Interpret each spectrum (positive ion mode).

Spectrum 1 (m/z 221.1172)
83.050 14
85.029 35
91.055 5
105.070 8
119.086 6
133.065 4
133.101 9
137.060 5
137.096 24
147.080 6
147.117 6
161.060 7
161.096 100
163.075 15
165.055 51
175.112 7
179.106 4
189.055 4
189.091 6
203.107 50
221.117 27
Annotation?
Ion formula C13H17O3+; adduct and structure open. RT = 6.5 min.
Peak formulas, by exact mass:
- 221.117 C13H17O3+ (precursor)
- 203.107 C13H15O2+ (H2O lost)
- 189.091 C12H13O2+ (CH4O lost)
- 175.112 C12H15O+ (CH2O2 lost)
- 165.055 C9H9O3+ (C4H8 lost)
- 163.075 C10H11O2+ (C3H6O lost)
- 161.096 C11H13O+ (C2H4O2 lost)
- 161.060 C10H9O2+ (C3H8O lost)
- 147.117 C11H15+ (C2H2O3 lost)
- 147.080 C10H11O+ (C3H6O2 lost)
- 137.096 C9H13O+ (C4H4O2 lost)
- 137.060 C8H9O2+ (C5H8O lost)
- 133.101 C10H13+ (C3H4O3 lost)
- 133.065 C9H9O+ (C4H8O2 lost)
- 119.086 C9H11+
- 105.070 C8H9+
- 91.055 C7H7+
- 85.029 C4H5O2+
- 83.050 C5H7O+

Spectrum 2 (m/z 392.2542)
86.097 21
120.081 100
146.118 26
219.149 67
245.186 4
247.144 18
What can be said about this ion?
Ion C21H34N3O4+, likely [M+H]+ of C21H33N3O4; structure open. Likely class: Polypeptides. RT = 6.2 min.
Peak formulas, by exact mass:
- 247.144 C14H19N2O2+
- 245.186 C12H25N2O3+
- 219.149 C13H19N2O+
- 146.118 C7H16NO2+
- 86.097 C5H12N+

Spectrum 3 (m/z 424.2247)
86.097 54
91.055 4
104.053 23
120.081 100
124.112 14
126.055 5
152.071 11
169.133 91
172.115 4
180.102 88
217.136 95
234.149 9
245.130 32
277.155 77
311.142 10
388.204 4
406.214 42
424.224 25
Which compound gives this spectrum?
Ion C21H34N3O4S+, likely [M+H]+ of C21H33N3O4S; structure open. RT = 6.0 min.
Peak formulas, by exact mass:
- 424.224 C21H34N3O4S+ (precursor)
- 311.142 C15H23N2O3S+
- 277.155 C15H21N2O3+
- 245.130 C14H17N2O2+
- 234.149 C14H20NO2+
- 180.102 C10H14NO2+
- 172.115 C9H18NS+
- 169.133 C9H17N2O+
- 152.071 C8H10NO2+
- 126.055 C6H8NO2+
- 124.112 C8H14N+
- 104.053 C4H10NS+
- 91.055 C7H7+
- 86.097 C5H12N+

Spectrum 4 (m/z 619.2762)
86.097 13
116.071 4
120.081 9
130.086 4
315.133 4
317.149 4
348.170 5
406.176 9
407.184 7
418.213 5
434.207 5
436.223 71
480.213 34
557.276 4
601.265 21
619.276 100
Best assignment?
Ion C33H39N4O8+, likely [M+H]+ of C33H38N4O8; structure open. Likely class: Tetrapyrroles and derivatives. RT = 6.2 min.
Peak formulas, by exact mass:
- 619.276 C33H39N4O8+ (precursor)
- 601.265 C33H37N4O7+ (H2O lost)
- 557.276 C32H37N4O5+ (CH2O3 lost)
- 480.213 C26H30N3O6+
- 436.223 C25H30N3O4+
- 434.207 C25H28N3O4+
- 418.213 C25H28N3O3+
- 130.086 C6H12NO2+
- 116.071 C5H10NO2+
- 86.097 C5H12N+

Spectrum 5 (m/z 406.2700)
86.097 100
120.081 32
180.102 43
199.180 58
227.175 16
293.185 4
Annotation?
Ion C22H36N3O4+, likely [M+H]+ of C22H35N3O4; structure open. Likely class: Polypeptides. RT = 6.3 min.
Peak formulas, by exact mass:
- 227.175 C12H23N2O2+
- 199.180 C11H23N2O+
- 180.102 C10H14NO2+
- 86.097 C5H12N+
Structure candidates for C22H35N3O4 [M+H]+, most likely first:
- COC(=O)C(Cc1ccccc1)NC(=O)C(CC(C)C)NC(=O)C(N)CC(C)C (in silico): 0.19
- none of these: 0.81

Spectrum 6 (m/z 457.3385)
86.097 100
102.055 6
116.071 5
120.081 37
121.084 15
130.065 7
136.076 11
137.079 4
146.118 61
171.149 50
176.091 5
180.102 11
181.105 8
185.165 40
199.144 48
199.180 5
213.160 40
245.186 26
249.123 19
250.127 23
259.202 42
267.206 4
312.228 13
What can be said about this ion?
Ion C23H45N4O5+, likely [M+H]+ of C23H44N4O5; structure open. RT = 6.2 min.
Peak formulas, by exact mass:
- 312.228 C16H30N3O3+
- 267.206 C15H27N2O2+
- 259.202 C13H27N2O3+
- 249.123 C13H17N2O3+
- 245.186 C12H25N2O3+
- 213.160 C11H21N2O2+
- 199.180 C11H23N2O+
- 199.144 C10H19N2O2+
- 185.165 C10H21N2O+
- 180.102 C10H14NO2+
- 176.091 C7H14NO4+
- 171.149 C9H19N2O+
- 146.118 C7H16NO2+
- 136.076 C8H10NO+
- 130.065 C9H8N+
- 116.071 C5H10NO2+
- 102.055 C4H8NO2+
- 86.097 C5H12N+

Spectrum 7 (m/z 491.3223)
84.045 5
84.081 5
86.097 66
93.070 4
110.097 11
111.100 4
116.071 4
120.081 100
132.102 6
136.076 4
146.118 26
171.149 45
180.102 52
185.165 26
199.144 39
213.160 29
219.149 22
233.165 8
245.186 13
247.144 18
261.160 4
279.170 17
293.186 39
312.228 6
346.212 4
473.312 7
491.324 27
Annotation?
Ion C26H43N4O5+, likely [M+H]+ of C26H42N4O5; structure open. Likely class: Polypeptides. RT = 6.5 min.
Peak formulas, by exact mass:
- 491.324 C26H43N4O5+ (precursor)
- 346.212 C19H28N3O3+
- 312.228 C16H30N3O3+
- 293.186 C16H25N2O3+
- 279.170 C15H23N2O3+
- 261.160 C15H21N2O2+
- 247.144 C14H19N2O2+
- 245.186 C12H25N2O3+
- 233.165 C14H21N2O+
- 219.149 C13H19N2O+
- 213.160 C11H21N2O2+
- 199.144 C10H19N2O2+
- 185.165 C10H21N2O+
- 180.102 C10H14NO2+
- 171.149 C9H19N2O+
- 146.118 C7H16NO2+
- 136.076 C8H10NO+
- 132.102 C6H14NO2+
- 116.071 C5H10NO2+
- 110.097 C7H12N+
- 93.070 C7H9+
- 86.097 C5H12N+
- 84.081 C5H10N+
- 84.045 C4H6NO+

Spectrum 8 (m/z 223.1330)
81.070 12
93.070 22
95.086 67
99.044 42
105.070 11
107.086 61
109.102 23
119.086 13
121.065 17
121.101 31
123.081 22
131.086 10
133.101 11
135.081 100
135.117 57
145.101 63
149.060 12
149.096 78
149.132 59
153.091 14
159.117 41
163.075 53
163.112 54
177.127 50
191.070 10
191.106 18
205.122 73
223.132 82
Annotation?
Ion C13H19O3+, likely [M+H]+ of C13H18O3; structure open. RT = 6.1 min.
Peak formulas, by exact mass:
- 223.132 C13H19O3+ (precursor)
- 205.122 C13H17O2+ (H2O lost)
- 191.106 C12H15O2+ (CH4O lost)
- 177.127 C12H17O+ (CH2O2 lost)
- 163.112 C11H15O+ (C2H4O2 lost)
- 163.075 C10H11O2+ (C3H8O lost)
- 159.117 C12H15+ (CH2O2 + H2O lost)
- 153.091 C9H13O2+ (C4H6O lost)
- 149.132 C11H17+ (C2H2O3 lost)
- 149.096 C10H13O+ (C3H6O2 lost)
- 149.060 C9H9O2+ (C4H10O lost)
- 145.101 C11H13+ (C2H6O3 lost)
- 135.117 C10H15+ (C3H4O3 lost)
- 135.081 C9H11O+ (C4H8O2 lost)
- 133.101 C10H13+ (C3H6O3 lost)
- 131.086 C10H11+ (C3H8O3 lost)
- 123.081 C8H11O+
- 121.101 C9H13+
- 121.065 C8H9O+
- 119.086 C9H11+
- 109.102 C8H13+
- 107.086 C8H11+
- 105.070 C8H9+
- 99.044 C5H7O2+
- 95.086 C7H11+
- 93.070 C7H9+
- 81.070 C6H9+

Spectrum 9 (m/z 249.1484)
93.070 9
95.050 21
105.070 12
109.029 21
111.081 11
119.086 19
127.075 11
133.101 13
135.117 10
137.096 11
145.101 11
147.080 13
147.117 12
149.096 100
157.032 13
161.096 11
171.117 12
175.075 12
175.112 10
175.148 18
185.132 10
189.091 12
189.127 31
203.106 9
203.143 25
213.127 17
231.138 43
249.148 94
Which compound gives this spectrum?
Ion formula C15H21O3+; adduct and structure open. RT = 6.5 min.
Peak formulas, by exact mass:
- 249.148 C15H21O3+ (precursor)
- 231.138 C15H19O2+ (H2O lost)
- 213.127 C15H17O+ (2 H2O lost)
- 203.143 C14H19O+ (CH2O2 lost)
- 203.106 C13H15O2+ (C2H6O lost)
- 189.127 C13H17O+ (C2H4O2 lost)
- 189.091 C12H13O2+ (C3H8O lost)
- 185.132 C14H17+ (CH2O2 + H2O lost)
- 175.148 C13H19+ (C2H2O3 lost)
- 175.112 C12H15O+ (C3H6O2 lost)
- 175.075 C11H11O2+ (C4H10O lost)
- 171.117 C13H15+ (C2H6O3 lost)
- 161.096 C11H13O+ (C4H8O2 lost)
- 149.096 C10H13O+
- 147.117 C11H15+
- 147.080 C10H11O+
- 145.101 C11H13+
- 137.096 C9H13O+
- 135.117 C10H15+
- 133.101 C10H13+
- 127.075 C7H11O2+
- 119.086 C9H11+
- 111.081 C7H11O+
- 109.029 C6H5O2+
- 105.070 C8H9+
- 95.050 C6H7O+
- 93.070 C7H9+

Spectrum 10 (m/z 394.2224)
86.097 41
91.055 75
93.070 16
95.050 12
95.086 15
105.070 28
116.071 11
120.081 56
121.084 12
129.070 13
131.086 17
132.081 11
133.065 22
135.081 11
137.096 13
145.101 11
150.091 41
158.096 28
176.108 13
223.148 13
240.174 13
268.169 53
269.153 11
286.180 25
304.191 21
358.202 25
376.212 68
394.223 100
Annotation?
Ion C21H32NO6+, likely [M+H]+ of C21H31NO6; structure open. RT = 6.1 min.
Peak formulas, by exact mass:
- 394.223 C21H32NO6+ (precursor)
- 376.212 C21H30NO5+ (H2O lost)
- 358.202 C21H28NO4+ (2 H2O lost)
- 304.191 C18H26NO3+ (C3H6O3 lost)
- 286.180 C18H24NO2+
- 269.153 C18H21O2+
- 268.169 C18H22NO+
- 240.174 C17H22N+
- 176.108 C11H14NO+
- 158.096 C11H12N+
- 150.091 C9H12NO+
- 145.101 C11H13+
- 137.096 C9H13O+
- 135.081 C9H11O+
- 133.065 C9H9O+
- 132.081 C9H10N+
- 131.086 C10H11+
- 129.070 C10H9+
- 116.071 C5H10NO2+
- 105.070 C8H9+
- 95.086 C7H11+
- 95.050 C6H7O+
- 93.070 C7H9+
- 91.055 C7H7+
- 86.097 C5H12N+

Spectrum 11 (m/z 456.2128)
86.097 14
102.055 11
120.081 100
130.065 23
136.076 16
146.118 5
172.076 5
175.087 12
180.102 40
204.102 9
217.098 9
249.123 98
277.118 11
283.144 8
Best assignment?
Ion C24H30N3O6+, likely [M+H]+ of C24H29N3O6; structure open. RT = 6.3 min.
Peak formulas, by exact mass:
- 283.144 C17H19N2O2+
- 277.118 C14H17N2O4+
- 249.123 C13H17N2O3+
- 217.098 C12H13N2O2+
- 204.102 C12H14NO2+
- 180.102 C10H14NO2+
- 175.087 C10H11N2O+
- 172.076 C11H10NO+
- 146.118 C7H16NO2+
- 136.076 C8H10NO+
- 130.065 C9H8N+
- 102.055 C4H8NO2+
- 86.097 C5H12N+

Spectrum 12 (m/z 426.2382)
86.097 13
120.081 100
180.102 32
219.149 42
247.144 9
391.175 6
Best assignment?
Ion C24H32N3O4+, likely [M+H]+ of C24H31N3O4; structure open. Likely class: Polypeptides. RT = 6.4 min.
Peak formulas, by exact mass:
- 247.144 C14H19N2O2+
- 219.149 C13H19N2O+
- 180.102 C10H14NO2+
- 86.097 C5H12N+
Structure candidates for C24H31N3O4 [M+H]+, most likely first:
- COC(=O)C(Cc1ccccc1)NC(=O)C(NC(=O)C(N)Cc1ccccc1)C(C)C (in silico): 0.15
- none of these: 0.85

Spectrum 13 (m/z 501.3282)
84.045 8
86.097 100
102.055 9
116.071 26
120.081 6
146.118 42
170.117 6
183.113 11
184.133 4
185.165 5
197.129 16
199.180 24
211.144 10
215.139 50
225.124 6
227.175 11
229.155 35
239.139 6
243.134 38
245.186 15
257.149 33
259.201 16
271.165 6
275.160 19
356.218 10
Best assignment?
Ion C24H45N4O7+, likely [M+H]+ of C24H44N4O7; structure open. RT = 6.2 min.
Peak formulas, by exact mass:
- 356.218 C17H30N3O5+
- 275.160 C12H23N2O5+
- 271.165 C13H23N2O4+
- 259.201 C13H27N2O3+
- 257.149 C12H21N2O4+
- 245.186 C12H25N2O3+
- 243.134 C11H19N2O4+
- 239.139 C12H19N2O3+
- 229.155 C11H21N2O3+
- 227.175 C12H23N2O2+
- 225.124 C11H17N2O3+
- 215.139 C10H19N2O3+
- 211.144 C11H19N2O2+
- 199.180 C11H23N2O+
- 197.129 C10H17N2O2+
- 185.165 C10H21N2O+
- 184.133 C10H18NO2+
- 183.113 C9H15N2O2+
- 170.117 C9H16NO2+
- 146.118 C7H16NO2+
- 116.071 C5H10NO2+
- 102.055 C4H8NO2+
- 86.097 C5H12N+
- 84.045 C4H6NO+

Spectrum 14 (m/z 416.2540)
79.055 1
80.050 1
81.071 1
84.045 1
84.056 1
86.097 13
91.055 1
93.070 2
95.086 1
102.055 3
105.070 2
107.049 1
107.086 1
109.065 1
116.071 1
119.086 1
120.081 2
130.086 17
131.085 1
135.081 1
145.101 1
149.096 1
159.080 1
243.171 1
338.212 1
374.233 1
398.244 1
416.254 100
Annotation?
Ion formula C23H34N3O4+; adduct and structure open. RT = 6.4 min.
Peak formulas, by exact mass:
- 416.254 C23H34N3O4+ (precursor)
- 398.244 C23H32N3O3+ (H2O lost)
- 374.233 C22H32NO4+ (CH2N2 lost)
- 338.212 C22H28NO2+ (CH6N2O2 lost)
- 243.171 C12H23N2O3+
- 159.080 C11H11O+
- 149.096 C10H13O+
- 145.101 C11H13+
- 135.081 C9H11O+
- 131.085 C10H11+
- 130.086 C6H12NO2+
- 119.086 C9H11+
- 116.071 C5H10NO2+
- 109.065 C7H9O+
- 107.086 C8H11+
- 107.049 C7H7O+
- 105.070 C8H9+
- 102.055 C4H8NO2+
- 95.086 C7H11+
- 93.070 C7H9+
- 91.055 C7H7+
- 86.097 C5H12N+
- 84.056 C3H6N3+
- 84.045 C4H6NO+
- 81.071 C6H9+
- 80.050 C5H6N+
- 79.055 C6H7+

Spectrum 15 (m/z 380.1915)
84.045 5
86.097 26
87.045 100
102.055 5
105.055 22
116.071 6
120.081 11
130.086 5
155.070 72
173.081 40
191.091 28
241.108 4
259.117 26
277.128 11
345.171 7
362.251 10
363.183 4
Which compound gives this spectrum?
Ion formula C16H30NO9+; adduct and structure open. Likely class: Carboxylic acids and derivatives. RT = 6.2 min.
Peak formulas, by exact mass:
- 277.128 C12H21O7+
- 259.117 C12H19O6+
- 191.091 C8H15O5+
- 173.081 C8H13O4+
- 155.070 C8H11O3+
- 105.055 C4H9O3+
- 87.045 C4H7O2+

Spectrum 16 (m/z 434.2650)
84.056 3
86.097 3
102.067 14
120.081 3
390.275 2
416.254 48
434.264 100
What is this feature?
Ion C23H36N3O5+, likely [M+H]+ of C23H35N3O5; structure open. RT = 6.3 min.
Peak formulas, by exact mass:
- 434.264 C23H36N3O5+ (precursor)
- 416.254 C23H34N3O4+ (H2O lost)
- 390.275 C22H36N3O3+ (CO2 lost)
- 102.067 C3H8N3O+
- 86.097 C5H12N+
- 84.056 C3H6N3+

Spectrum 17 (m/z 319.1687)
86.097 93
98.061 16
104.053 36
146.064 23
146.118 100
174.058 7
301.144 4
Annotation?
Ion C14H27N2O4S+, likely [M+H]+ of C14H26N2O4S; structure open. RT = 6.4 min.
Peak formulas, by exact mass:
- 174.058 C7H12NO2S+
- 146.118 C7H16NO2+
- 146.064 C6H12NOS+
- 104.053 C4H10NS+
- 98.061 C5H8NO+
- 86.097 C5H12N+
Structure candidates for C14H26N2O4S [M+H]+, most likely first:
- COC(=O)C(CC(C)C)NC(=O)C(CCSC)NC(C)=O (in silico): 0.20
- none of these: 0.80

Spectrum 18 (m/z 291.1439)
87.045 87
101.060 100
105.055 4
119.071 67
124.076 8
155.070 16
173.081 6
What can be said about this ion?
Ion C13H23O7+, likely [M+H]+ of C13H22O7; structure open. RT = 6.1 min.
Peak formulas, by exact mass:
- 173.081 C8H13O4+
- 155.070 C8H11O3+
- 119.071 C5H11O3+
- 105.055 C4H9O3+
- 101.060 C5H9O2+
- 87.045 C4H7O2+
Structure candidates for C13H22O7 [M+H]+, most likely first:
- COC(=O)CC(C)OC(=O)CC(C)OC(=O)CC(C)O: 0.34
- none of these: 0.66

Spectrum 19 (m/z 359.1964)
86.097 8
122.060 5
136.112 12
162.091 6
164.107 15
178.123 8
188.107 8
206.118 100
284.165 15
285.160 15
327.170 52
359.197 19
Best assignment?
Ion C20H27N2O4+, likely [M+H]+ of C20H26N2O4; structure open. RT = 6.5 min.
Peak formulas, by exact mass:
- 359.197 C20H27N2O4+ (precursor)
- 327.170 C19H23N2O3+ (CH4O lost)
- 285.160 C17H21N2O2+ (C3H6O2 lost)
- 284.165 C18H22NO2+ (C2H5NO2 lost)
- 206.118 C12H16NO2+
- 188.107 C12H14NO+
- 178.123 C11H16NO+
- 164.107 C10H14NO+
- 162.091 C10H12NO+
- 136.112 C9H14N+
- 122.060 C7H8NO+
- 86.097 C5H12N+

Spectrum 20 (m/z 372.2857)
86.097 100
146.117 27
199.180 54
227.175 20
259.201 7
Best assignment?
Ion C19H38N3O4+, likely [M+H]+ of C19H37N3O4; structure open. RT = 6.3 min.
Peak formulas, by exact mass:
- 259.201 C13H27N2O3+
- 227.175 C12H23N2O2+
- 199.180 C11H23N2O+
- 146.117 C7H16NO2+
- 86.097 C5H12N+

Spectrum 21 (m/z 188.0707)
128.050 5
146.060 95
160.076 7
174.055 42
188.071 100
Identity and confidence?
Ion formula C11H10NO2+; adduct and structure open. RT = 6.4 min.
Peak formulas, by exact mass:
- 188.071 C11H10NO2+ (precursor)
- 174.055 C10H8NO2+ (CH2 lost)
- 160.076 C10H10NO+ (CO lost)
- 146.060 C9H8NO+ (C2H2O lost)
- 128.050 C9H6N+ (C2H4O2 lost)

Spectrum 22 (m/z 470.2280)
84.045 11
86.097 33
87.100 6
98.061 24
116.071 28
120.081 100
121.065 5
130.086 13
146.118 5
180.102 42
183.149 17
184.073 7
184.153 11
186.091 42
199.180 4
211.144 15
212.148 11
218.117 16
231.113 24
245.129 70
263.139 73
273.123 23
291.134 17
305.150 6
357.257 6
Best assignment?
Ion C25H32N3O6+, likely [M+H]+ of C25H31N3O6; structure open. Likely class: Polypeptides. RT = 6.4 min.
Peak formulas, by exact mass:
- 305.150 C16H21N2O4+
- 291.134 C15H19N2O4+
- 273.123 C15H17N2O3+
- 263.139 C14H19N2O3+
- 245.129 C14H17N2O2+
- 231.113 C13H15N2O2+
- 218.117 C13H16NO2+
- 211.144 C11H19N2O2+
- 199.180 C11H23N2O+
- 186.091 C12H12NO+
- 183.149 C10H19N2O+
- 180.102 C10H14NO2+
- 146.118 C7H16NO2+
- 130.086 C6H12NO2+
- 121.065 C8H9O+
- 116.071 C5H10NO2+
- 98.061 C5H8NO+
- 86.097 C5H12N+
- 84.045 C4H6NO+
Structure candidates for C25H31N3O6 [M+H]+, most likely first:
- COC(=O)CCC(N)C(=O)NC(Cc1ccccc1)C(=O)NC(Cc1ccccc1)C(=O)OC (in silico): 0.12
- none of these: 0.88

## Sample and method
Organism listed for the study: Lingulodinium
MS platform: Q Exactive
This injection: material: seawater dissolved organic matter (PPL extracted); setting: coastal pier, red tide bloom; method: positive mode
Dataset: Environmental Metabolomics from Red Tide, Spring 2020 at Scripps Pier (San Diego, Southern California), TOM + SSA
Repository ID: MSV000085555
